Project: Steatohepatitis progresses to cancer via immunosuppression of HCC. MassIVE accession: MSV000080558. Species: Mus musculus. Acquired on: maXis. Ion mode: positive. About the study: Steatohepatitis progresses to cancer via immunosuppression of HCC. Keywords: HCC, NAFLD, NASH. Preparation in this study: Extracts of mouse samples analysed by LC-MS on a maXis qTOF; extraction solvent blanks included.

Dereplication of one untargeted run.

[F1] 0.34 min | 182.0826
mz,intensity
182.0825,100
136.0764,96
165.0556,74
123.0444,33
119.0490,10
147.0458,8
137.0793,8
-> Neutral formula C9H11NO3 ([M+H]+); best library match Tyrosine, SMILES c1cc(CC(N)C(=O)O)ccc1O.
Fragment ions: 119.0490 C8H7O+ (CH5NO2 lost) | 123.0444 C7H7O2+ (C2H5NO lost) | 136.0764 C8H10NO+ (CH2O2 lost) | 147.0458 C9H7O2+ (H2O + NH3 lost) | 165.0556 C9H9O3+ (NH3 lost) | 182.0825 C9H12NO3+ (precursor)

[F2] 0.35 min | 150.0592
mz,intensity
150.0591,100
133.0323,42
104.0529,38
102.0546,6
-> [M+H]+ of C5H11NO2S: Methionine, CSCCC(N)C(=O)O. Class: Carboxylic acids and derivatives. Confidence 0.91.
Fragment ions: 102.0546 C4H8NO2+ (CH4S lost) | 104.0529 C4H10NS+ (CH2O2 lost) | 133.0323 C5H9O2S+ (NH3 lost) | 150.0591 C5H12NO2S+ (precursor)
Chance of each structure for C5H11NO2S [M+H]+: 0.91 Methionine, CSCCC(N)C(=O)O | 0.09 not listed

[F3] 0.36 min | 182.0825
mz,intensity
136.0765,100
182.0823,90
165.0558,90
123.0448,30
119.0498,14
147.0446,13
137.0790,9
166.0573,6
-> Putatively Tyrosine (C9H11NO3, [M+H]+): NC(Cc1ccc(O)cc1)C(=O)O.
Fragment ions: 119.0498 C8H7O+ (CH5NO2 lost) | 123.0448 C7H7O2+ (C2H5NO lost) | 136.0765 C8H10NO+ (CH2O2 lost) | 147.0446 C9H7O2+ (H2O + NH3 lost) | 165.0558 C9H9O3+ (NH3 lost) | 182.0823 C9H12NO3+ (precursor)

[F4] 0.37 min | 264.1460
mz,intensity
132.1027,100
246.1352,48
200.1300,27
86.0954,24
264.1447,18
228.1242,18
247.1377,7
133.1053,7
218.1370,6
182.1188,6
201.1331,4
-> Likely formula C11H21NO6 ([M+H]+, ion C11H22NO6+). Class: Carboxylic acids and derivatives. Confidence 0.98.
Fragment ions: 86.0954 C5H12N+ (C6H10O6 lost) | 132.1027 C6H14NO2+ (C5H8O4 lost) | 182.1188 C10H16NO2+ (CH6O4 lost) | 200.1300 C10H18NO3+ (CH2O2 + H2O lost) | 218.1370 C10H20NO4+ (CH2O2 lost) | 228.1242 C11H18NO4+ (2 H2O lost) | 246.1352 C11H20NO5+ (H2O lost) | 264.1447 C11H22NO6+ (precursor)
Chance of each structure for C11H21NO6 [M+H]+: 0.08 CC(C)CC(NCC(=O)C(O)C(O)CO)C(=O)O | 0.03 CC(C)CC(NC1OC(CO)C(O)C1O)C(=O)O (in silico) | 0.03 CC(C)CC(NC(=O)CC(O)C(O)CO)C(=O)O (in silico) | 0.86 not listed

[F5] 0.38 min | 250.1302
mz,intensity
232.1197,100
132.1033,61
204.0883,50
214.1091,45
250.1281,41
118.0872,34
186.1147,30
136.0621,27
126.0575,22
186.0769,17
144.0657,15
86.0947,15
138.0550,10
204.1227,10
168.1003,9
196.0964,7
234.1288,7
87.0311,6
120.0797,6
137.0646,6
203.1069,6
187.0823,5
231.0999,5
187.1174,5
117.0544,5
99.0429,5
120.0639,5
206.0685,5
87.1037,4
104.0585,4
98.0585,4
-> Likely formula C10H19NO6 ([M+H]+, ion C10H20NO6+). Confidence 0.92.
Fragment ions: 99.0429 C5H7O2+ (C5H13NO4 lost) | 117.0544 C5H9O3+ (C5H11NO3 lost) | 118.0872 C5H12NO2+ (C5H8O4 lost) | 120.0797 C8H10N+ (C2H10O6 lost) | 132.1033 C6H14NO2+ (C4H6O4 lost) | 136.0621 C4H10NO4+ (C6H10O2 lost) | 138.0550 C7H8NO2+ (C3H12O4 lost) | 144.0657 C6H10NO3+ (C4H10O3 lost) | 186.0769 C8H12NO4+ (C2H8O2 lost) | 186.1147 C9H16NO3+ (CH2O2 + H2O lost) | 196.0964 C10H14NO3+ (3 H2O lost) | 204.0883 C8H14NO5+ (C2H6O lost) | 204.1227 C9H18NO4+ (CH2O2 lost) | 214.1091 C10H16NO4+ (2 H2O lost) | 232.1197 C10H18NO5+ (H2O lost) | 250.1281 C10H20NO6+ (precursor)
Chance of each structure for C10H19NO6 [M+H]+: 0.23 CC(C)C(NCC(=O)C(O)C(O)CO)C(=O)O | 0.09 O=C(O)C1CCCN1CC(O)C(O)C(O)CO | 0.04 Conagenin, CC(O)C(C)C(O)C(=O)NC(C)(CO)C(=O)O | 0.64 not listed

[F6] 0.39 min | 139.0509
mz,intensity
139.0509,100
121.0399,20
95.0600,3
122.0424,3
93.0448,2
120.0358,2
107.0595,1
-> Likely formula C6H6N2O2 ([M+H]+, ion C6H7N2O2+). Confidence 0.98.
Fragment ions: 93.0448 C5H5N2+ (CH2O2 lost) | 95.0600 C5H7N2+ (CO2 lost) | 121.0399 C6H5N2O+ (H2O lost) | 139.0509 C6H7N2O2+ (precursor)
Chance of each structure for C6H6N2O2 [M+H]+: 0.48 Urocanic acid, O=C(O)C=Cc1cnc[nH]1 | 0.05 2-aminonicotinic acid, Nc1ncccc1C(=O)O | 0.03 4-aminonicotinic acid, Nc1ccncc1C(=O)O | 0.44 not listed

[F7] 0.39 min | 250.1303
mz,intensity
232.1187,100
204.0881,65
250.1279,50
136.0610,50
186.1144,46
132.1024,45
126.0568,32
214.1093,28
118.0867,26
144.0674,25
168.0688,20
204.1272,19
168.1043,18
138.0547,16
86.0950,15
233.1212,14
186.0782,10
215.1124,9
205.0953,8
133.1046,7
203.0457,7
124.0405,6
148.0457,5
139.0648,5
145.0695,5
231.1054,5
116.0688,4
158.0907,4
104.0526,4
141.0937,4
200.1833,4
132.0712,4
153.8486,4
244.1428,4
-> Likely formula C10H19NO6 ([M+H]+, ion C10H20NO6+). Confidence 0.92.
Fragment ions: 86.0950 C5H12N+ (C5H8O6 lost) | 118.0867 C5H12NO2+ (C5H8O4 lost) | 124.0405 C6H6NO2+ (C4H14O4 lost) | 126.0568 C6H8NO2+ (C4H12O4 lost) | 132.1024 C6H14NO2+ (C4H6O4 lost) | 136.0610 C4H10NO4+ (C6H10O2 lost) | 138.0547 C7H8NO2+ (C3H12O4 lost) | 144.0674 C6H10NO3+ (C4H10O3 lost) | 186.0782 C8H12NO4+ (C2H8O2 lost) | 186.1144 C9H16NO3+ (CH2O2 + H2O lost) | 204.0881 C8H14NO5+ (C2H6O lost) | 214.1093 C10H16NO4+ (2 H2O lost) | 232.1187 C10H18NO5+ (H2O lost) | 250.1279 C10H20NO6+ (precursor)
Chance of each structure for C10H19NO6 [M+H]+: 0.23 CC(C)C(NCC(=O)C(O)C(O)CO)C(=O)O | 0.09 O=C(O)C1CCCN1CC(O)C(O)C(O)CO | 0.04 Conagenin, CC(O)C(C)C(O)C(=O)NC(C)(CO)C(=O)O | 0.64 not listed

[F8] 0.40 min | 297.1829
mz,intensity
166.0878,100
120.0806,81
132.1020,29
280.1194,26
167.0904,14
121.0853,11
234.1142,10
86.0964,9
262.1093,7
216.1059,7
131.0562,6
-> Ion formula C15H25N2O4+; adduct and structure open. Class: Carboxylic acids and derivatives. Confidence 0.99.
Fragment ions: 86.0964 C5H12N+ | 120.0806 C8H10N+ (C7H15NO4 lost) | 132.1020 C6H14NO2+ (C9H11NO2 lost) | 166.0878 C9H12NO2+ (C6H13NO2 lost) | 234.1142 C13H16NO3+ (C2H9NO lost)

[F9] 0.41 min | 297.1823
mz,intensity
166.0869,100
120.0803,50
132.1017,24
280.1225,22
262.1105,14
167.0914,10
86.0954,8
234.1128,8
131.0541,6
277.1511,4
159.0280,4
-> Ion formula C15H25N2O4+; adduct and structure open. Class: Carboxylic acids and derivatives. Confidence 0.99.
Fragment ions: 86.0954 C5H12N+ | 120.0803 C8H10N+ (C7H15NO4 lost) | 132.1017 C6H14NO2+ (C9H11NO2 lost) | 166.0869 C9H12NO2+ (C6H13NO2 lost) | 234.1128 C13H16NO3+ (C2H9NO lost)

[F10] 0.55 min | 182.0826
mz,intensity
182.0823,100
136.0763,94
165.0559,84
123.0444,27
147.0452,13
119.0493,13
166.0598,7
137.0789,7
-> Neutral formula C9H11NO3 ([M+H]+); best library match Tyrosine, SMILES NC(Cc1ccc(O)cc1)C(=O)O.
Fragment ions: 119.0493 C8H7O+ (CH5NO2 lost) | 123.0444 C7H7O2+ (C2H5NO lost) | 136.0763 C8H10NO+ (CH2O2 lost) | 147.0452 C9H7O2+ (H2O + NH3 lost) | 165.0559 C9H9O3+ (NH3 lost) | 182.0823 C9H12NO3+ (precursor)

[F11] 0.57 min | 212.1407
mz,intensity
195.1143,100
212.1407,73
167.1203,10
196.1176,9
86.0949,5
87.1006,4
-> Ion formula C10H18N3O2+; adduct and structure open. Confidence 0.99.
Fragment ions: 195.1143 C10H15N2O2+ (NH3 lost) | 212.1407 C10H18N3O2+ (precursor)
Chance of each structure for C10H17N3O2 [M+H]+: 0.28 NCCCC1NC(=O)C2CCCN2C1=O | 0.72 not listed

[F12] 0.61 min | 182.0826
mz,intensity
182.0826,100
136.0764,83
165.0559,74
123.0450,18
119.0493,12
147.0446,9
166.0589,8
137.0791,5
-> [M+H]+, C9H11NO3, NC(Cc1ccc(O)cc1)C(=O)O, Tyrosine [level 2].
Fragment ions: 119.0493 C8H7O+ (CH5NO2 lost) | 123.0450 C7H7O2+ (C2H5NO lost) | 136.0764 C8H10NO+ (CH2O2 lost) | 147.0446 C9H7O2+ (H2O + NH3 lost) | 165.0559 C9H9O3+ (NH3 lost) | 182.0826 C9H12NO3+ (precursor)

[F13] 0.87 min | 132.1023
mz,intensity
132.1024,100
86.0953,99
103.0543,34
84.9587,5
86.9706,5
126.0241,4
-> Likely formula C6H13NO2 ([M+H]+, ion C6H14NO2+). Confidence 0.99.
Fragment ions: 86.0953 C5H12N+ (CH2O2 lost) | 132.1024 C6H14NO2+ (precursor)
Chance of each structure for C6H13NO2 [M+H]+: 0.29 Leucine, CC(C)CC(N)C(=O)O | 0.71 not listed

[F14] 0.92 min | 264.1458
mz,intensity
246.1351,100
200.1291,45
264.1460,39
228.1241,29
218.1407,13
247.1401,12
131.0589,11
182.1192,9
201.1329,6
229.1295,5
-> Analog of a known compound (CC(C)CC(NC(C=O)C(O)C(O)C(O)CO)C(=O)O); mass difference -30.0106, -CH2O. Likely C11H21NO6, observed as [M+H]+. The formula is firmer than the structure.
Fragment ions: 182.1192 C10H16NO2+ (CH6O4 lost) | 200.1291 C10H18NO3+ (CH2O2 + H2O lost) | 218.1407 C10H20NO4+ (CH2O2 lost) | 228.1241 C11H18NO4+ (2 H2O lost) | 246.1351 C11H20NO5+ (H2O lost) | 264.1460 C11H22NO6+ (precursor)

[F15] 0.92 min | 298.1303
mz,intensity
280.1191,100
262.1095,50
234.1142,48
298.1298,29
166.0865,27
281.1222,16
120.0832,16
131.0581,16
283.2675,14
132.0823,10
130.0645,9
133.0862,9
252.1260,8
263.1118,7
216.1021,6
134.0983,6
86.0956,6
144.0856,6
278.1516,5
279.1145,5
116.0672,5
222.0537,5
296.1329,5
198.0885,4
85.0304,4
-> Likely formula C14H19NO6 ([M+H]+, ion C14H20NO6+). Confidence 0.93.
Fragment ions: 86.0956 C5H12N+ | 130.0645 C9H8N+ (C5H12O6 lost) | 132.0823 C9H10N+ (C5H10O6 lost) | 133.0862 C6H13O3+ (C8H7NO3 lost) | 134.0983 C9H12N+ (C5H8O6 lost) | 166.0865 C9H12NO2+ (C5H8O4 lost) | 216.1021 C13H14NO2+ (CH6O4 lost) | 234.1142 C13H16NO3+ (CH2O2 + H2O lost) | 252.1260 C13H18NO4+ (CH2O2 lost) | 262.1095 C14H16NO4+ (2 H2O lost) | 280.1191 C14H18NO5+ (H2O lost) | 298.1298 C14H20NO6+ (precursor)
Chance of each structure for C14H19NO6 [M+H]+: 0.24 O=C(O)C(Cc1ccccc1)NCC1(O)OCC(O)C1O | 0.19 O=C(O)C(Cc1ccccc1)NCC(=O)C(O)C(O)CO | 0.57 not listed

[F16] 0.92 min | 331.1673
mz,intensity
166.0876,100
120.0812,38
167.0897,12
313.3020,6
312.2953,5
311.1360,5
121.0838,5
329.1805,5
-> Ion formula C18H23N2O4+; adduct and structure open. Confidence 1.00.
Fragment ions: 120.0812 C8H10N+ | 166.0876 C9H12NO2+ (C9H11NO2 lost)

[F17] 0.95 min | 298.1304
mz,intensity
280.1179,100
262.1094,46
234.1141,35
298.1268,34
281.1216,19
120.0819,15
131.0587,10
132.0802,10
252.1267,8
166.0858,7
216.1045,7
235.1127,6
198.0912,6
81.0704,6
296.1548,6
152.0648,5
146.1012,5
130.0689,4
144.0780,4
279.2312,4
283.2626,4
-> Likely formula C14H19NO6 ([M+H]+, ion C14H20NO6+). Class: Carboxylic acids and derivatives. Confidence 0.93.
Fragment ions: 81.0704 C6H9+ | 120.0819 C8H10N+ (C6H10O6 lost) | 132.0802 C9H10N+ (C5H10O6 lost) | 166.0858 C9H12NO2+ (C5H8O4 lost) | 198.0912 C13H12NO+ (CH8O5 lost) | 216.1045 C13H14NO2+ (CH6O4 lost) | 234.1141 C13H16NO3+ (CH2O2 + H2O lost) | 262.1094 C14H16NO4+ (2 H2O lost) | 280.1179 C14H18NO5+ (H2O lost) | 298.1268 C14H20NO6+ (precursor)
Chance of each structure for C14H19NO6 [M+H]+: 0.24 O=C(O)C(Cc1ccccc1)NCC1(O)OCC(O)C1O | 0.19 O=C(O)C(Cc1ccccc1)NCC(=O)C(O)C(O)CO | 0.57 not listed

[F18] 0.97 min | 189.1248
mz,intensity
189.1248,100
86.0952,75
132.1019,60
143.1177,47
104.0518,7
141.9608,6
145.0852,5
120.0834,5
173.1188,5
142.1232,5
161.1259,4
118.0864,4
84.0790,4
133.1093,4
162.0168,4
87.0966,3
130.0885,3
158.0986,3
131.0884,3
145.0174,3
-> Likely formula C8H16N2O3 ([M+H]+, ion C8H17N2O3+). Confidence 0.95.
Fragment ions: 86.0952 C5H12N+ (C3H5NO3 lost) | 118.0864 C5H12NO2+ (C3H5NO lost) | 132.1019 C6H14NO2+ (C2H3NO lost) | 143.1177 C7H15N2O+ (CH2O2 lost) | 145.0852 C7H13O3+ (CH4N2 lost) | 189.1248 C8H17N2O3+ (precursor)
Chance of each structure for C8H16N2O3 [M+H]+: 0.30 Gly-Leu, CC(C)CC(NC(=O)CN)C(=O)O | 0.06 Gly-Ile, CCC(C)C(NC(=O)CN)C(=O)O | 0.64 not listed
